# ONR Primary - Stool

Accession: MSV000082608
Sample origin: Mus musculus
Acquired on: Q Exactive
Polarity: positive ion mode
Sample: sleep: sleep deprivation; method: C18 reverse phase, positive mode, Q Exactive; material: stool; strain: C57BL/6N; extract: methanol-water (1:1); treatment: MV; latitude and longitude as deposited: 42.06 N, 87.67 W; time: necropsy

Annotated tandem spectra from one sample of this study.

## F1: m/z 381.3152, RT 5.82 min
381.315 [999] precursor
173.132 [358] C13H17+
363.304 [244] C27H39+ (loss of H2O)
95.086 [212] C7H11+
161.132 [193] C12H17+
145.101 [182] C11H13+
81.070 [164] C6H9+
147.117 [160] C11H15+
109.101 [99] C8H13+
107.086 [98] C8H11+
-> The ion is C27H41O+. (p = 1.00).
Ranked candidates for C27H40O [M+H]+: C=C(C)C=CC=C(C)C1=CCC2C3CCC4CC(O)CCC4(C)C3CCC12C, p=0.12; not listed, p=0.88

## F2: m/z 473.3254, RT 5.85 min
473.324 [999] precursor
189.164 [738] C14H21+
409.310 [549] C28H41O2+ (loss of CH2O2 + H2O)
427.323 [510]
177.164 [482] C13H21+
121.101 [458] C9H13+
119.085 [420] C9H11+
133.101 [356] C10H13+
173.133 [352] C13H17+
95.085 [346] C7H11+
-> C29H45O5+; most likely C29H44O5 as [M+H]+. No structure assigned. (p = 0.92)

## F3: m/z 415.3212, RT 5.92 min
119.085 [999] C9H11+
271.205 [260] C19H27O+
253.195 [141] C19H25+
159.117 [110] C12H15+
415.319 [101] precursor
95.086 [94] C7H11+
69.070 [84] C5H9+
121.101 [79] C9H13+
109.101 [72] C8H13+
107.085 [69] C8H11+
-> The ion is C27H43O3+. (p = 1.00)

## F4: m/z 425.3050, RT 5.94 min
425.303 [999] precursor
95.086 [177] C7H11+
161.133 [163] C12H17+
109.101 [156] C8H13+
201.127 [146] C14H17O+
81.070 [132] C6H9+
121.101 [118] C9H13+
107.085 [116] C8H11+
159.116 [112] C12H15+
175.148 [112] C13H19+
-> The ion is C28H41O3+. (p = 1.00)

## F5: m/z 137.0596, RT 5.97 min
137.060 [999] precursor
109.065 [188] C7H9O+ (loss of CO)
81.070 [113] C6H9+ (loss of C2O2)
95.086 [56]
79.054 [52] C6H7+ (loss of C2H2O2)
111.968 [37]
91.054 [34] C7H7+ (loss of CH2O2)
67.054 [31] C5H7+ (loss of C3H2O2)
70.942 [30]
69.034 [12] C4H5O+ (loss of C4H4O)
-> The ion is C8H9O2+. (p = 1.00)

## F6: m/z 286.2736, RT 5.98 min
286.273 [999] precursor
268.262 [382] C17H34NO+ (loss of H2O)
256.264 [327] C16H34NO+ (loss of CH2O)
240.269 [120] C16H34N+ (loss of CH2O2)
81.070 [102] C6H9+
60.045 [101] C2H6NO+
240.912 [70]
71.086 [66] C5H11+
56.050 [63] C3H6N+
222.901 [62]
-> The ion is C17H36NO2+. (p = 1.00).
Ranked candidates for C17H35NO2 [M+H]+: 3-dehydro-15-methylhexadecasphinganine, CC(C)CCCCCCCCCCCC(=O)C(N)CO, p=0.14; 2-amino-1-hydroxyheptadecan-3-one, CCCCCCCCCCCCCCC(=O)C(N)CO, p=0.04; not listed, p=0.82

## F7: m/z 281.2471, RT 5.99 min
81.070 [999] C6H9+
95.085 [984] C7H11+
109.101 [774] C8H13+
57.070 [747] C4H9+
71.086 [708] C5H11+
69.070 [620] C5H9+
83.086 [529] C6H11+
67.055 [466] C5H7+
97.101 [460] C7H13+
123.117 [396] C9H15+
-> The ion is C18H33O2+. (p = 1.00)

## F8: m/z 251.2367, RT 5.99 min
95.085 [999] C7H11+
251.236 [953] precursor
81.070 [777] C6H9+
109.101 [607] C8H13+
69.070 [422] C5H9+
67.055 [395] C5H7+
137.133 [295] C10H17+
83.086 [289] C6H11+
123.117 [266] C9H15+
55.055 [242] C4H7+
-> The ion is C17H31O+. (p = 1.00)
